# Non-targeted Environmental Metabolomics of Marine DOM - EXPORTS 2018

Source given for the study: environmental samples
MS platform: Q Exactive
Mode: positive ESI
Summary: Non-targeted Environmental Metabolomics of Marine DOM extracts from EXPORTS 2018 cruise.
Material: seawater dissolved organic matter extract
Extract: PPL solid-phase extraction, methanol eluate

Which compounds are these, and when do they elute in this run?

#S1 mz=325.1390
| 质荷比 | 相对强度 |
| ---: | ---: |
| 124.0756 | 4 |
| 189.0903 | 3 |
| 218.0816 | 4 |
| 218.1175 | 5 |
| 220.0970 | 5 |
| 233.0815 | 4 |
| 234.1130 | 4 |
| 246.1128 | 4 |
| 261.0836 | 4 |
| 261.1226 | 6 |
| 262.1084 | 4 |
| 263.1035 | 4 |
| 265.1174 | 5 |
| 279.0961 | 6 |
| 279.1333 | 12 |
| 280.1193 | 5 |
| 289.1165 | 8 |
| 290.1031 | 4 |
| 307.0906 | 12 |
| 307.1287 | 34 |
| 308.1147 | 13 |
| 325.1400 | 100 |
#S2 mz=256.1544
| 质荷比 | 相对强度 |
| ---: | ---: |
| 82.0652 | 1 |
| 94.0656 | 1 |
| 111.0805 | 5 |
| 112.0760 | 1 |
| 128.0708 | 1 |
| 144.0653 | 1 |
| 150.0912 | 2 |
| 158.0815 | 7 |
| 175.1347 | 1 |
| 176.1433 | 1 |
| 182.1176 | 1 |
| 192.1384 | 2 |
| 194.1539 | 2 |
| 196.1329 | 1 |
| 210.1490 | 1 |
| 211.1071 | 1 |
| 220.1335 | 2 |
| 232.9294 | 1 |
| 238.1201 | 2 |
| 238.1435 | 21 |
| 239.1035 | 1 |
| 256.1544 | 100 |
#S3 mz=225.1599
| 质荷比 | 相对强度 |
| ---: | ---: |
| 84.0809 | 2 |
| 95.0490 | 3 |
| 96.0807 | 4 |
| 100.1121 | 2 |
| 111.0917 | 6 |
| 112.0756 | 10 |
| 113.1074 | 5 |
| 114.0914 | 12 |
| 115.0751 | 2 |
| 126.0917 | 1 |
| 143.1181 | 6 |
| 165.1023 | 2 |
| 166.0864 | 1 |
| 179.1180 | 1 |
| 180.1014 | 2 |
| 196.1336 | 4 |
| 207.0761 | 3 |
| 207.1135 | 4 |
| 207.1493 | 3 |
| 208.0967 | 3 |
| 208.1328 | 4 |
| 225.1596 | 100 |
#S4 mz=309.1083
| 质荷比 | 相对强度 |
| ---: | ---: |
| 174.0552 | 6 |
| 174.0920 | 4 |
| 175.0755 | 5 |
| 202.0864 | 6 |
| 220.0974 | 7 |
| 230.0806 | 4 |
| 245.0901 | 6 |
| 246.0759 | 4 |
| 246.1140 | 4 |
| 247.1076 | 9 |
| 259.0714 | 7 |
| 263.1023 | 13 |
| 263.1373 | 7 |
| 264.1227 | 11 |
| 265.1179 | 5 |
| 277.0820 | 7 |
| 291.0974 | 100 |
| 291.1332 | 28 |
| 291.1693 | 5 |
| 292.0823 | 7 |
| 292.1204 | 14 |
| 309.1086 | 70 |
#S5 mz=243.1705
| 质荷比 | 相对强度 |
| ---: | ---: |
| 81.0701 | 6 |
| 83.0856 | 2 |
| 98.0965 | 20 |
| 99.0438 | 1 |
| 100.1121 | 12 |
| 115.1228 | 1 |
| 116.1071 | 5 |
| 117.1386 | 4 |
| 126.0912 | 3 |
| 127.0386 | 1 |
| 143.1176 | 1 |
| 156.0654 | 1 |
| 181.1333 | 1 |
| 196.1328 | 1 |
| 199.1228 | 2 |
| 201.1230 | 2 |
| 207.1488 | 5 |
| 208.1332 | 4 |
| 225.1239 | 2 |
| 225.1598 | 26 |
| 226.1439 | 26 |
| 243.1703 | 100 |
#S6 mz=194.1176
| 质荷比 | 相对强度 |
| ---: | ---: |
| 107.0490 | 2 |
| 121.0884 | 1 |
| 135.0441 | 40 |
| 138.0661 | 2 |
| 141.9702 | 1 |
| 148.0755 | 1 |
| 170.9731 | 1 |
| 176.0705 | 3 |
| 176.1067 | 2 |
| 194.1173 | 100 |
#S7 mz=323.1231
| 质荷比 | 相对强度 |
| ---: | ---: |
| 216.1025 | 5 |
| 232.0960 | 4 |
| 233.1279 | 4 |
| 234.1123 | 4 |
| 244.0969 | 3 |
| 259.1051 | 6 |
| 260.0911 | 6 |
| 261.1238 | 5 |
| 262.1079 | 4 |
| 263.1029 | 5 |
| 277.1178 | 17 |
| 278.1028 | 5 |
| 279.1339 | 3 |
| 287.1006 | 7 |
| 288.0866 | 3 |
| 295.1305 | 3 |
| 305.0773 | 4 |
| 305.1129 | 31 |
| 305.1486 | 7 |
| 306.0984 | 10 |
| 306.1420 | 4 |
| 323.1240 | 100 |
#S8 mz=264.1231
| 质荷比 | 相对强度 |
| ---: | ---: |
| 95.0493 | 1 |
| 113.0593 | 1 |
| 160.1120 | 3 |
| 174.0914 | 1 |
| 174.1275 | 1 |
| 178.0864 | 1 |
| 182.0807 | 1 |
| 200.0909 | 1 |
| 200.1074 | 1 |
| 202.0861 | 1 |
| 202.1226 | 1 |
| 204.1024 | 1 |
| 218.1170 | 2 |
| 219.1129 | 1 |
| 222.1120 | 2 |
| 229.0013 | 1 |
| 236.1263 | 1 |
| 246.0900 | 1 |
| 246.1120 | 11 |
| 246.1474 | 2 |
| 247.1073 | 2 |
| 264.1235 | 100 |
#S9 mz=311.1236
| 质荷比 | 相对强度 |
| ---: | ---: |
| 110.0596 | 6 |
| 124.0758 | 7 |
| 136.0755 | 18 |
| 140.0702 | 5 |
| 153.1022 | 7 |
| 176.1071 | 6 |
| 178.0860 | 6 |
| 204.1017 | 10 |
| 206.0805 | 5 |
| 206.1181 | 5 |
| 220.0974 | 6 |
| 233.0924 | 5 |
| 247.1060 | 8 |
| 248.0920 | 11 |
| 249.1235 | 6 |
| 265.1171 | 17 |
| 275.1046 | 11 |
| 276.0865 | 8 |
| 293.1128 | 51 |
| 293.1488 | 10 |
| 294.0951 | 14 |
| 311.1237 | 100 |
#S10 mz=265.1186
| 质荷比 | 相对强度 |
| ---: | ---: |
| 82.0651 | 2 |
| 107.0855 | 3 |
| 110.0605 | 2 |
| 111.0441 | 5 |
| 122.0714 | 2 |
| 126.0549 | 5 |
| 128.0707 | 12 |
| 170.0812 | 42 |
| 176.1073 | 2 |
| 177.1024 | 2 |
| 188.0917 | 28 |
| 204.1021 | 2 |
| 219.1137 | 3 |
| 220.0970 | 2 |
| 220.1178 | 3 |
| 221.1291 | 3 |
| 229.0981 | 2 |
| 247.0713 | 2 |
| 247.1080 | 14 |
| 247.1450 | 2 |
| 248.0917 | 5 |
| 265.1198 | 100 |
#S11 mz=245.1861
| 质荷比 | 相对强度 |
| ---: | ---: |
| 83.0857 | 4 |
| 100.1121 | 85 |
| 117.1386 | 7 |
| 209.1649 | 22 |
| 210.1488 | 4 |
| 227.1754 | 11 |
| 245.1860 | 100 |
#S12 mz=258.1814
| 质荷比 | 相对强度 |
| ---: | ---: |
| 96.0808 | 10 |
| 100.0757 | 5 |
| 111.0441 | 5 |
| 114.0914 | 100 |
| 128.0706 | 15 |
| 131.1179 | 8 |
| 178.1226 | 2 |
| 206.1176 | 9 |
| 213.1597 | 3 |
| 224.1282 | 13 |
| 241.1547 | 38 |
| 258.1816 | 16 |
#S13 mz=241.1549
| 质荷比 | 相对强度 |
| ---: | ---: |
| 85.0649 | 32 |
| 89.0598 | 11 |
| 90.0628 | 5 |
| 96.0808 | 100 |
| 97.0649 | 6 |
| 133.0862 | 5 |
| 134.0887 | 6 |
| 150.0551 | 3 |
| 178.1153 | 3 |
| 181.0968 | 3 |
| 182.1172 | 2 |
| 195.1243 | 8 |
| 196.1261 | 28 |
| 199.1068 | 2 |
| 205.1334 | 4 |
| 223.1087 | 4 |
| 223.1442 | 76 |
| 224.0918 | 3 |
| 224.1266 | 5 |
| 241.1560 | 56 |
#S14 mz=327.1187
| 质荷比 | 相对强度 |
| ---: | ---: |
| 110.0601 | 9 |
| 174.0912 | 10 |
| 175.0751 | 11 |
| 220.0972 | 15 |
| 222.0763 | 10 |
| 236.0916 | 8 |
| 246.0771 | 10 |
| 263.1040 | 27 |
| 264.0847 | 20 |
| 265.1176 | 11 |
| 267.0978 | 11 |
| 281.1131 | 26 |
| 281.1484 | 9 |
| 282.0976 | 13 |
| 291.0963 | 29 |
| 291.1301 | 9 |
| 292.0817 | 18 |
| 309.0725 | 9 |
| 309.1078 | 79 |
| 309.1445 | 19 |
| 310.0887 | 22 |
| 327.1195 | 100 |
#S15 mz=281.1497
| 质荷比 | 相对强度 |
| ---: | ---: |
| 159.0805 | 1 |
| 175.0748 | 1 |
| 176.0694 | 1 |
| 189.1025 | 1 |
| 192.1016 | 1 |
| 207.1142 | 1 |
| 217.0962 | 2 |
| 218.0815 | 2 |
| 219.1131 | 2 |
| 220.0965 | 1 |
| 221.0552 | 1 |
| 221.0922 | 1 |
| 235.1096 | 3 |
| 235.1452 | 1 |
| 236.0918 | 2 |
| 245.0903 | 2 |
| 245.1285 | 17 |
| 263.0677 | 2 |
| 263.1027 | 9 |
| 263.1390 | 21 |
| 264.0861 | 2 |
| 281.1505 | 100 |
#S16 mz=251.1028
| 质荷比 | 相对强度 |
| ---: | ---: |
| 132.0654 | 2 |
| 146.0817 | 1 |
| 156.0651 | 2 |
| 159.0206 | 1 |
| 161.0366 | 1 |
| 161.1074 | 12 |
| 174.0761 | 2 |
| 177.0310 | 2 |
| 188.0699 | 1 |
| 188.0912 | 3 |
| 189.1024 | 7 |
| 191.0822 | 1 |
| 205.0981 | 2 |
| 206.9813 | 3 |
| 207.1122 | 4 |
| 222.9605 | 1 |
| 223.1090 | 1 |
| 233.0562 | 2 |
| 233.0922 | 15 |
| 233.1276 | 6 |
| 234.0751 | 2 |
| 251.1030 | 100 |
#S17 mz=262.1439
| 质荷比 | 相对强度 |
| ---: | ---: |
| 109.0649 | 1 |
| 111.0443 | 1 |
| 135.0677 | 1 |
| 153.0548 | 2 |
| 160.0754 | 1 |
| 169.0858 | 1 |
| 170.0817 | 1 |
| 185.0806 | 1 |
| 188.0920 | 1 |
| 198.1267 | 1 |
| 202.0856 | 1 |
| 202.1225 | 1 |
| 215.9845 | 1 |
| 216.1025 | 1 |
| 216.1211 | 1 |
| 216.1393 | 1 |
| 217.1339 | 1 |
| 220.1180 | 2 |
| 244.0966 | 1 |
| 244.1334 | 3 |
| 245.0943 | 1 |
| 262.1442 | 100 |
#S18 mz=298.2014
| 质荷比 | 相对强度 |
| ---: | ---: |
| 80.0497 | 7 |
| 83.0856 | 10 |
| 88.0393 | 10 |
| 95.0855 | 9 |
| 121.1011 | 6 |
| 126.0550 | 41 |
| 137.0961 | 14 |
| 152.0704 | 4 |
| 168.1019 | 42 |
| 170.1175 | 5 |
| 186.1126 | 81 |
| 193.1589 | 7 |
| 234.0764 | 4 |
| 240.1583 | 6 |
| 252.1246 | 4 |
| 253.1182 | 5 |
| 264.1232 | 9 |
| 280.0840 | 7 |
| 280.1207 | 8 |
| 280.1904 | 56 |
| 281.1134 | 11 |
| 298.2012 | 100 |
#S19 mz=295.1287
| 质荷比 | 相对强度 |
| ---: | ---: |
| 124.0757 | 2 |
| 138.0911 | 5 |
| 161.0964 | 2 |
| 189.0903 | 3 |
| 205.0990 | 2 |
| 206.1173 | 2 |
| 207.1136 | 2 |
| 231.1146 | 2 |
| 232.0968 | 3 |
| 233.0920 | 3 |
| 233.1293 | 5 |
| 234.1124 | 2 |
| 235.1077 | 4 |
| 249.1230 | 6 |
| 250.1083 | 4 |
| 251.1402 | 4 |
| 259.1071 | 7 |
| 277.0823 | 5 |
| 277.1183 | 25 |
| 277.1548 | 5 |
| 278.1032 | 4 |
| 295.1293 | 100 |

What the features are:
S1 (325.1390): Composition C15H21N2O6+; not identified further. Elutes at 2.1 min.
Peak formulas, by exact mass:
124.0756: C7H10NO+
189.0903: C12H13O2+ (loss of C3H8N2O4)
218.0816: C12H12NO3+ (loss of C3H9NO3)
218.1175: C13H16NO2+ (loss of C2H5NO4)
220.0970: C12H14NO3+ (loss of C3H7NO3)
233.0815: C13H13O4+ (loss of C2H8N2O2)
234.1130: C13H16NO3+ (loss of C2H5NO3)
246.1128: C14H16NO3+ (loss of CH5NO3)
261.1226: C14H17N2O3+ (loss of CH2O2 + H2O)
262.1084: C14H16NO4+ (loss of CH5NO2)
263.1035: C13H15N2O4+ (loss of C2H6O2)
279.1333: C14H19N2O4+ (loss of CH2O2)
290.1031: C15H16NO5+ (loss of H2O + NH3)
307.1287: C15H19N2O5+ (loss of H2O)
325.1400: C15H21N2O6+ (precursor)
S2 (256.1544): Composition C13H22NO4+; not identified further. Elutes at 1.4 min.
Peak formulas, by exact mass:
82.0652: C5H8N+ (loss of C8H14O4)
111.0805: C7H11O+ (loss of C6H11NO3)
112.0760: C6H10NO+ (loss of C7H12O3)
128.0708: C6H10NO2+ (loss of C7H12O2)
144.0653: C6H10NO3+ (loss of C7H12O)
150.0912: C9H12NO+ (loss of C4H10O3)
158.0815: C7H12NO3+ (loss of C6H10O)
176.1433: C12H18N+ (loss of CH4O4)
182.1176: C10H16NO2+ (loss of C3H6O2)
192.1384: C12H18NO+ (loss of CH2O2 + H2O)
194.1539: C12H20NO+ (loss of CH2O3)
196.1329: C11H18NO2+ (loss of C2H4O2)
210.1490: C12H20NO2+ (loss of CH2O2)
220.1335: C13H18NO2+ (loss of 2 H2O)
238.1435: C13H20NO3+ (loss of H2O)
256.1544: C13H22NO4+ (precursor)
S3 (225.1599): Tentative composition C12H21N2O2+. Elutes at 1.7 min.
Peak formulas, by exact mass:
84.0809: C5H10N+ (loss of C7H11NO2)
95.0490: C6H7O+ (loss of C6H14N2O)
96.0807: C6H10N+ (loss of C6H11NO2)
100.1121: C6H14N+ (loss of C6H7NO2)
111.0917: C6H11N2+ (loss of C6H10O2)
112.0756: C6H10NO+ (loss of C6H11NO)
113.1074: C6H13N2+ (loss of C6H8O2)
114.0914: C6H12NO+ (loss of C6H9NO)
115.0751: C6H11O2+ (loss of C6H10N2)
126.0917: C7H12NO+ (loss of C5H9NO)
143.1181: C7H15N2O+ (loss of C5H6O)
165.1023: C9H13N2O+ (loss of C3H8O)
166.0864: C9H12NO2+ (loss of C3H9N)
179.1180: C10H15N2O+ (loss of C2H6O)
180.1014: C10H14NO2+ (loss of C2H7N)
196.1336: C11H18NO2+ (loss of CH3N)
207.1493: C12H19N2O+ (loss of H2O)
208.1328: C12H18NO2+ (loss of NH3)
225.1596: C12H21N2O2+ (precursor)
S4 (309.1083): Composition C14H17N2O6+; not identified further. Elutes at 1.7 min.
Peak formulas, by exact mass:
174.0552: C10H8NO2+ (loss of C4H9NO4)
174.0920: C11H12NO+ (loss of C3H5NO5)
175.0755: C11H11O2+ (loss of C3H6N2O4)
202.0864: C12H12NO2+ (loss of C2H5NO4)
220.0974: C12H14NO3+ (loss of C2H3NO3)
246.0759: C13H12NO4+ (loss of CH5NO2)
247.1076: C13H15N2O3+ (loss of CH2O3)
259.0714: C13H11N2O4+ (loss of CH6O2)
263.1023: C13H15N2O4+ (loss of CH2O2)
265.1179: C13H17N2O4+ (loss of CO2)
277.0820: C13H13N2O5+ (loss of CH4O)
291.0974: C14H15N2O5+ (loss of H2O)
292.0823: C14H14NO6+ (loss of NH3)
309.1086: C14H17N2O6+ (precursor)
S5 (243.1705): Composition C12H23N2O3+; not identified further. Elutes at 1.2 min.
Peak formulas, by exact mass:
81.0701: C6H9+ (loss of C6H14N2O3)
83.0856: C6H11+ (loss of C6H12N2O3)
98.0965: C6H12N+ (loss of C6H11NO3)
99.0438: C5H7O2+ (loss of C7H16N2O)
100.1121: C6H14N+ (loss of C6H9NO3)
115.1228: C6H15N2+ (loss of C6H8O3)
116.1071: C6H14NO+ (loss of C6H9NO2)
117.1386: C6H17N2+ (loss of C6H6O3)
126.0912: C7H12NO+ (loss of C5H11NO2)
127.0386: C6H7O3+ (loss of C6H16N2)
143.1176: C7H15N2O+ (loss of C5H8O2)
156.0654: C7H10NO3+ (loss of C5H13N)
181.1333: C10H17N2O+ (loss of C2H6O2)
196.1328: C11H18NO2+ (loss of CH5NO)
201.1230: C9H17N2O3+ (loss of C3H6)
207.1488: C12H19N2O+ (loss of 2 H2O)
208.1332: C12H18NO2+ (loss of H2O + NH3)
225.1598: C12H21N2O2+ (loss of H2O)
226.1439: C12H20NO3+ (loss of NH3)
243.1703: C12H23N2O3+ (precursor)
S6 (194.1176): Composition C11H16NO2+; not identified further. Elutes at 1.7 min.
Peak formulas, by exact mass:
107.0490: C7H7O+ (loss of C4H9NO)
135.0441: C8H7O2+ (loss of C3H9N)
176.1067: C11H14NO+ (loss of H2O)
194.1173: C11H16NO2+ (precursor)
S7 (323.1231): Composition C15H19N2O6+; not identified further. Elutes at 1.8 min.
Peak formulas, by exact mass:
216.1025: C13H14NO2+ (loss of C2H5NO4)
232.0960: C13H14NO3+ (loss of C2H5NO3)
233.1279: C13H17N2O2+ (loss of C2H2O4)
234.1123: C13H16NO3+ (loss of C2H3NO3)
244.0969: C14H14NO3+ (loss of CH5NO3)
259.1051: C11H17NO6+•
260.0911: C14H14NO4+ (loss of CH5NO2)
261.1238: C14H17N2O3+ (loss of CH2O3)
262.1079: C14H16NO4+ (loss of CH3NO2)
263.1029: C13H15N2O4+ (loss of C2H4O2)
277.1178: C14H17N2O4+ (loss of CH2O2)
278.1028: C14H16NO5+ (loss of CH3NO)
279.1339: C14H19N2O4+ (loss of CO2)
288.0866: C15H14NO5+ (loss of H2O + NH3)
305.1129: C15H17N2O5+ (loss of H2O)
306.0984: C15H16NO6+ (loss of NH3)
323.1240: C15H19N2O6+ (precursor)
S8 (264.1231): Ion C14H18NO4+, likely [M+H]+ of C14H17NO4; structure open. Elutes at 2.0 min.
Peak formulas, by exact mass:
95.0493: C6H7O+ (loss of C8H11NO3)
113.0593: C6H9O2+ (loss of C8H9NO2)
160.1120: C11H14N+ (loss of C3H4O4)
174.0914: C11H12NO+ (loss of C3H6O3)
174.1275: C12H16N+ (loss of C2H2O4)
178.0864: C10H12NO2+ (loss of C4H6O2)
182.0807: C9H12NO3+ (loss of C5H6O)
200.0909: C9H14NO4+ (loss of C5H4)
200.1074: C13H14NO+ (loss of CH2O2 + H2O)
202.0861: C12H12NO2+ (loss of C2H6O2)
202.1226: C13H16NO+ (loss of CH2O3)
204.1024: C12H14NO2+ (loss of C2H4O2)
218.1170: C13H16NO2+ (loss of CH2O2)
222.1120: C12H16NO3+ (loss of C2H2O)
246.1120: C14H16NO3+ (loss of H2O)
264.1235: C14H18NO4+ (precursor)
S9 (311.1236): Composition C14H19N2O6+; not identified further. Elutes at 1.8 min.
Peak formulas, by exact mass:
110.0596: C6H8NO+
124.0758: C7H10NO+ (loss of C7H9NO5)
136.0755: C8H10NO+ (loss of C6H9NO5)
140.0702: C7H10NO2+ (loss of C7H9NO4)
153.1022: C8H13N2O+ (loss of C6H6O5)
176.1071: C11H14NO+ (loss of C3H5NO5)
178.0860: C10H12NO2+ (loss of C4H7NO4)
204.1017: C12H14NO2+ (loss of C2H5NO4)
206.0805: C11H12NO3+ (loss of C3H7NO3)
206.1181: C12H16NO2+ (loss of C2H3NO4)
220.0974: C12H14NO3+ (loss of C2H5NO3)
233.0924: C12H13N2O3+ (loss of C2H6O3)
248.0920: C13H14NO4+ (loss of CH5NO2)
249.1235: C13H17N2O3+ (loss of CH2O3)
276.0865: C14H14NO5+ (loss of H2O + NH3)
293.1128: C14H17N2O5+ (loss of H2O)
311.1237: C14H19N2O6+ (precursor)
S10 (265.1186): Ion C13H17N2O4+, likely [M+H]+ of C13H16N2O4; structure open. Elutes at 1.4 min.
Peak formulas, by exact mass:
107.0855: C8H11+ (loss of C5H6N2O4)
110.0605: C6H8NO+ (loss of C7H9NO3)
111.0441: C6H7O2+ (loss of C7H10N2O2)
126.0549: C6H8NO2+ (loss of C7H9NO2)
128.0707: C6H10NO2+ (loss of C7H7NO2)
170.0812: C8H12NO3+ (loss of C5H5NO)
176.1073: C11H14NO+ (loss of C2H3NO3)
177.1024: C10H13N2O+ (loss of C3H4O3)
188.0917: C8H14NO4+ (loss of C5H3N)
219.1137: C12H15N2O2+ (loss of CH2O2)
220.0970: C12H14NO3+ (loss of CH3NO)
221.1291: C12H17N2O2+ (loss of CO2)
247.1080: C13H15N2O3+ (loss of H2O)
248.0917: C13H14NO4+ (loss of NH3)
265.1198: C13H17N2O4+ (precursor)
S11 (245.1861): Ion C12H25N2O3+, likely [M+H]+ of C12H24N2O3; structure open. Elutes at 2.1 min.
Candidates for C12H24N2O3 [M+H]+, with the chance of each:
22% 6-(6-aminohexylamino)-6-oxohexanoic acid, NCCCCCCNC(=O)CCCCC(=O)O (in silico)
78% other
Peak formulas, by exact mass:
83.0857: C6H11+ (loss of C6H14N2O3)
100.1121: C6H14N+ (loss of C6H11NO3)
117.1386: C6H17N2+ (loss of C6H8O3)
209.1649: C12H21N2O+ (loss of 2 H2O)
210.1488: C12H20NO2+ (loss of H2O + NH3)
227.1754: C12H23N2O2+ (loss of H2O)
245.1860: C12H25N2O3+ (precursor)
S12 (258.1814): Composition C12H24N3O3+; not identified further. Class: Fatty Acyls. Elutes at 2.1 min.
Peak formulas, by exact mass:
96.0808: C6H10N+ (loss of C6H14N2O3)
100.0757: C5H10NO+ (loss of C7H14N2O2)
111.0441: C6H7O2+ (loss of C6H17N3O)
114.0914: C6H12NO+ (loss of C6H12N2O2)
128.0706: C6H10NO2+ (loss of C6H14N2O)
131.1179: C6H15N2O+ (loss of C6H9NO2)
241.1547: C12H21N2O3+ (loss of NH3)
258.1816: C12H24N3O3+ (precursor)
S13 (241.1549): Composition C12H21N2O3+; not identified further. Elutes at 1.7 min.
Peak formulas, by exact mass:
85.0649: C5H9O+ (loss of C7H12N2O2)
96.0808: C6H10N+ (loss of C6H11NO3)
97.0649: C6H9O+ (loss of C6H12N2O2)
223.1442: C12H19N2O2+ (loss of H2O)
241.1560: C12H21N2O3+ (precursor)
S14 (327.1187): Composition C14H19N2O7+; not identified further. Class: Carboxylic acids and derivatives. Elutes at 1.3 min.
Peak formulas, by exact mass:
110.0601: C6H8NO+
174.0912: C11H12NO+ (loss of C3H7NO6)
175.0751: C11H11O2+ (loss of C3H8N2O5)
220.0972: C12H14NO3+ (loss of C2H5NO4)
222.0763: C11H12NO4+ (loss of C3H7NO3)
236.0916: C12H14NO4+ (loss of C2H5NO3)
246.0771: C13H12NO4+ (loss of CH7NO3)
265.1176: C13H17N2O4+ (loss of CH2O3)
267.0978: C12H15N2O5+ (loss of C2H4O2)
281.1131: C13H17N2O5+ (loss of CH2O2)
282.0976: C13H16NO6+ (loss of CH3NO)
292.0817: C14H14NO6+ (loss of H2O + NH3)
309.1078: C14H17N2O6+ (loss of H2O)
327.1195: C14H19N2O7+ (precursor)
S15 (281.1497): Composition C14H21N2O4+; not identified further. Elutes at 2.0 min.
Candidates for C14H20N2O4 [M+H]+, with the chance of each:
15% NCCCC(NC(Cc1ccccc1)C(=O)O)C(=O)O
9% 2,5-bis(propylamino)terephthalic acid, CCCNc1cc(C(=O)O)c(NCCC)cc1C(=O)O
76% other
Peak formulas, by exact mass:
159.0805: C11H11O+ (loss of C3H10N2O3)
175.0748: C11H11O2+ (loss of C3H10N2O2)
189.1025: C11H13N2O+ (loss of C3H8O3)
192.1016: C11H14NO2+ (loss of C3H7NO2)
218.0815: C12H12NO3+ (loss of C2H9NO)
219.1131: C12H15N2O2+ (loss of C2H6O2)
220.0965: C12H14NO3+ (loss of C2H7NO)
221.0922: C11H13N2O3+ (loss of C3H8O)
235.1452: C13H19N2O2+ (loss of CH2O2)
236.0918: C12H14NO4+ (loss of C2H7N)
245.1285: C14H17N2O2+ (loss of 2 H2O)
263.1390: C14H19N2O3+ (loss of H2O)
281.1505: C14H21N2O4+ (precursor)
S16 (251.1028): Composition C12H15N2O4+; not identified further. Elutes at 1.4 min.
Peak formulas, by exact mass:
132.0654: C5H10NO3+ (loss of C7H5NO)
146.0817: C6H12NO3+ (loss of C6H3NO)
156.0651: C7H10NO3+ (loss of C5H5NO)
161.1074: C10H13N2+ (loss of C2H2O4)
174.0761: C7H12NO4+ (loss of C5H3N)
188.0699: C11H10NO2+ (loss of CH5NO2)
189.1024: C11H13N2O+ (loss of CH2O3)
191.0822: C10H11N2O2+ (loss of C2H4O2)
205.0981: C11H13N2O2+ (loss of CH2O2)
207.1122: C11H15N2O2+ (loss of CO2)
233.0922: C12H13N2O3+ (loss of H2O)
251.1030: C12H15N2O4+ (precursor)
S17 (262.1439): Composition C15H20NO3+; not identified further. Elutes at 2.0 min.
Peak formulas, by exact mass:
109.0649: C7H9O+ (loss of C8H11NO2)
111.0443: C6H7O2+ (loss of C9H13NO)
135.0677: C8H9NO+•
153.0548: C8H9O3+ (loss of C7H11N)
160.0754: C10H10NO+ (loss of C5H10O2)
169.0858: C9H13O3+ (loss of C6H7N)
170.0817: C8H12NO3+ (loss of C7H8)
202.0856: C12H12NO2+ (loss of C3H8O)
202.1225: C13H16NO+ (loss of C2H4O2)
216.1025: C13H14NO2+ (loss of C2H6O)
216.1393: C14H18NO+ (loss of CH2O2)
244.1334: C15H18NO2+ (loss of H2O)
262.1442: C15H20NO3+ (precursor)
S18 (298.2014): Composition C16H28NO4+; not identified further. Elutes at 2.1 min.
Peak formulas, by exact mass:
80.0497: C5H6N+
83.0856: C6H11+
88.0393: C3H6NO2+
95.0855: C7H11+
121.1011: C9H13+ (loss of C7H15NO4)
126.0550: C6H8NO2+ (loss of C10H20O2)
137.0961: C9H13O+ (loss of C7H15NO3)
152.0704: C8H10NO2+ (loss of C8H18O2)
168.1019: C9H14NO2+ (loss of C7H14O2)
170.1175: C9H16NO2+ (loss of C7H12O2)
186.1126: C9H16NO3+ (loss of C7H12O)
193.1589: C13H21O+ (loss of C3H7NO3)
280.1904: C16H26NO3+ (loss of H2O)
298.2012: C16H28NO4+ (precursor)
S19 (295.1287): Composition C14H19N2O5+; not identified further. Elutes at 2.1 min.
Peak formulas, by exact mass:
124.0757: C7H10NO+ (loss of C7H9NO4)
138.0911: C8H12NO+ (loss of C6H7NO4)
161.0964: C11H13O+ (loss of C3H6N2O4)
189.0903: C12H13O2+ (loss of C2H6N2O3)
206.1173: C12H16NO2+ (loss of C2H3NO3)
207.1136: C11H15N2O2+ (loss of C3H4O3)
232.0968: C13H14NO3+ (loss of CH5NO2)
233.0920: C12H13N2O3+ (loss of C2H6O2)
233.1293: C13H17N2O2+ (loss of CH2O3)
234.1124: C13H16NO3+ (loss of CH3NO2)
235.1077: C12H15N2O3+ (loss of C2H4O2)
249.1230: C13H17N2O3+ (loss of CH2O2)
250.1083: C13H16NO4+ (loss of CH3NO)
259.1071: C14H15N2O3+ (loss of 2 H2O)
277.1183: C14H17N2O4+ (loss of H2O)
278.1032: C14H16NO5+ (loss of NH3)
295.1293: C14H19N2O5+ (precursor)
